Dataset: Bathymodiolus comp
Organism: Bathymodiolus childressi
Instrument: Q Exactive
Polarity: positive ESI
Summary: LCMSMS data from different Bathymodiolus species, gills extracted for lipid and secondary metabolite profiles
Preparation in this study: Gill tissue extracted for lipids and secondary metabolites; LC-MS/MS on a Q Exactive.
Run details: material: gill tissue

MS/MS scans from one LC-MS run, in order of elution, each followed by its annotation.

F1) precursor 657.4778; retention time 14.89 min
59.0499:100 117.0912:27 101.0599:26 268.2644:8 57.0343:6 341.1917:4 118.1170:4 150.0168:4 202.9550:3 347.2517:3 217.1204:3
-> Assigned ions: 117.0912 C6H13O2+, 101.0599 C5H9O2+, 59.0499 C3H7O+, 57.0343 C3H5O+. [M+H]+ of C33H68O12: PPG (11), CC(O)COC(C)COC(C)COC(C)COC(C)COC(C)COC(C)COC(C)COC(C)COC(C)COC(C)CO. Class: Organooxygen compounds.
Structure candidates for C33H68O12 [M+H]+, most likely first: PPG (11), CC(O)COC(C)COC(C)COC(C)COC(C)COC(C)COC(C)COC(C)COC(C)COC(C)COC(C)CO 0.90 | none of these 0.10

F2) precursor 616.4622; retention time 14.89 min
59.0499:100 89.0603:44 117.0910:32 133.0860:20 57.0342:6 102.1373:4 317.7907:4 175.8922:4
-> Main product ions: 133.0860 C6H13O3+, 117.0910 C6H13O2+, 89.0603 C4H9O2+, 59.0499 C3H7O+. PPG (10), CC(O)COC(C)COC(C)COC(C)COC(C)COC(C)COC(C)COC(C)COC(C)COC(C)CO or a close isomer (C30H62O11, [M+NH4]+). Class: Organooxygen compounds.
Structure candidates for C30H62O11 [M+NH4]+, most likely first: PPG (10), CC(O)COC(C)COC(C)COC(C)COC(C)COC(C)COC(C)COC(C)COC(C)COC(C)CO 0.34 | none of these 0.66

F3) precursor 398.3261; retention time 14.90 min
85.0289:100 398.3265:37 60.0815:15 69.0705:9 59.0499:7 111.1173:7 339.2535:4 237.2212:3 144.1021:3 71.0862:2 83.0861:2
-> Assigned ions: 85.0289 C4H5O2+, 69.0705 C5H9+, 60.0815 C3H10N+. CAR 16:1, C23H43NO4, [M+H]+; acylcarnitine by its class-specific fragments. Double-bond position and branching are not determined.

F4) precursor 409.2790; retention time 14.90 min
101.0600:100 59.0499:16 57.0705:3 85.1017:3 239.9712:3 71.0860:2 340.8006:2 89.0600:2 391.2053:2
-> Main product ions: 101.0600 C5H9O2+, 59.0499 C3H7O+. Ion formula C20H41O8+; adduct and structure open.
Structure candidates for C20H40O8 [M+H]+, most likely first: CC(=O)OCC(C)OCC(C)OCC(C)OCC(C)OCC(C)OCC(C)O (in silico) 0.11 | CC(=O)OC(C)COC(C)COC(C)COC(C)COC(C)COC(C)CO (in silico) 0.08 | none of these 0.81

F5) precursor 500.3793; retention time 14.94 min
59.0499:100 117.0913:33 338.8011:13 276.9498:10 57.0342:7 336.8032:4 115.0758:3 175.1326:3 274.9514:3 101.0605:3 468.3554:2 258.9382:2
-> Peaks explained: 117.0913 C6H13O2+, 59.0499 C3H7O+, 57.0342 C3H5O+. PPG (8), CC(O)COC(C)COC(C)COC(C)COC(C)COC(C)COC(C)COC(C)CO or a close isomer (C24H50O9, [M+NH4]+). Class: Organooxygen compounds.
Structure candidates for C24H50O9 [M+NH4]+, most likely first: PPG (8), CC(O)COC(C)COC(C)COC(C)COC(C)COC(C)COC(C)COC(C)CO 0.40 | CC(O)COC(C)COC(C)COC(C)COCC(C)OCC(C)OCC(C)OCC(C)O 0.10 | none of these 0.50

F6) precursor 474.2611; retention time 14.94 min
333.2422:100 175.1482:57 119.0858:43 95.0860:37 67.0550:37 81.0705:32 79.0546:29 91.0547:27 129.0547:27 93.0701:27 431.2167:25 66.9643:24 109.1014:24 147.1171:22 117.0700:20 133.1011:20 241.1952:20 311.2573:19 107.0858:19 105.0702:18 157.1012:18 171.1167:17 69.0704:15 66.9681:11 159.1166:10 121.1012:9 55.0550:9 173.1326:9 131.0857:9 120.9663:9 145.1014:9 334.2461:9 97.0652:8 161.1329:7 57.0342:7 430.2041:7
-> lysophosphatidylethanolamine; LPE 18:4; C23H40NO7P; [M+H]+.

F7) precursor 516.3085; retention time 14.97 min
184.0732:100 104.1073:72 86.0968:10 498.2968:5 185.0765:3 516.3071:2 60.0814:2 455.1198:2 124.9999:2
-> Level 3: LPC 18:4 | C26H46NO7P | [M+H]+. Double-bond position and branching are not determined.

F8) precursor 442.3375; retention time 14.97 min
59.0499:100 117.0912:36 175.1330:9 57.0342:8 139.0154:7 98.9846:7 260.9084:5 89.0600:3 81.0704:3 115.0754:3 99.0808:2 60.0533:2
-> Assigned ions: 175.1330 C9H19O3+, 117.0912 C6H13O2+, 59.0499 C3H7O+, 57.0342 C3H5O+. PPG (7), CC(O)COC(C)COC(C)COC(C)COC(C)COC(C)COC(C)CO or a close isomer (C21H44O8, [M+NH4]+). Class: Organooxygen compounds.
Structure candidates for C21H44O8 [M+NH4]+, most likely first: PPG (7), CC(O)COC(C)COC(C)COC(C)COC(C)COC(C)COC(C)CO 0.34 | CC(O)COCC(C)OCC(C)OCC(C)OCC(C)OCC(C)OCC(C)O 0.06 | none of these 0.60

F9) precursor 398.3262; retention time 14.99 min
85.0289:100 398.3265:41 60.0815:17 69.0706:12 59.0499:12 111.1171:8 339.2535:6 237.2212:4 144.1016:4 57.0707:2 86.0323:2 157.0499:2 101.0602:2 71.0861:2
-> Fragments: 85.0289 C4H5O2+, 60.0815 C3H10N+. [M+H]+ of CAR 16:1, C23H43NO4 (rule-based lipid annotation). Double-bond position and branching are not determined.

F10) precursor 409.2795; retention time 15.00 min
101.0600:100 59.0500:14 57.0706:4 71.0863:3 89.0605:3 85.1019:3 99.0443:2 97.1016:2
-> Main product ions: 101.0600 C5H9O2+, 59.0500 C3H7O+. Ion C20H41O8+, likely [M+H]+ of C20H40O8; structure open.
Structure candidates for C20H40O8 [M+H]+, most likely first: CC(=O)OCC(C)OCC(C)OCC(C)OCC(C)OCC(C)OCC(C)O (in silico) 0.05 | CC(=O)OC(C)COC(C)COC(C)COC(C)COC(C)COC(C)CO (in silico) 0.05 | none of these 0.90

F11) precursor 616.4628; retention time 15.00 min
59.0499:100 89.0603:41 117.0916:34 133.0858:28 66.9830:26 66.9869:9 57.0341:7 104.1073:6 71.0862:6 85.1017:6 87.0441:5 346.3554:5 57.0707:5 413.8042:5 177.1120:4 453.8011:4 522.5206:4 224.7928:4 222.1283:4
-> Fragments: 117.0916 C6H13O2+, 89.0603 C4H9O2+, 59.0499 C3H7O+. PPG (10), CC(O)COC(C)COC(C)COC(C)COC(C)COC(C)COC(C)COC(C)COC(C)COC(C)CO or a close isomer (C30H62O11, [M+NH4]+). Class: Organooxygen compounds.
Structure candidates for C30H62O11 [M+NH4]+, most likely first: PPG (10), CC(O)COC(C)COC(C)COC(C)COC(C)COC(C)COC(C)COC(C)COC(C)COC(C)CO 0.33 | none of these 0.67

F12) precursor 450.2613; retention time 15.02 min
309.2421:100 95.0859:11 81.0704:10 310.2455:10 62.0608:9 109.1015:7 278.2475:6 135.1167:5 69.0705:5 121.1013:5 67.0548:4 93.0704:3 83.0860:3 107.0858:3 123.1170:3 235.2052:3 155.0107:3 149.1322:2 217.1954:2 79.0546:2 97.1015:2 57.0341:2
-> Level 3: LPE 16:2 | C21H40NO7P | [M+H]+.
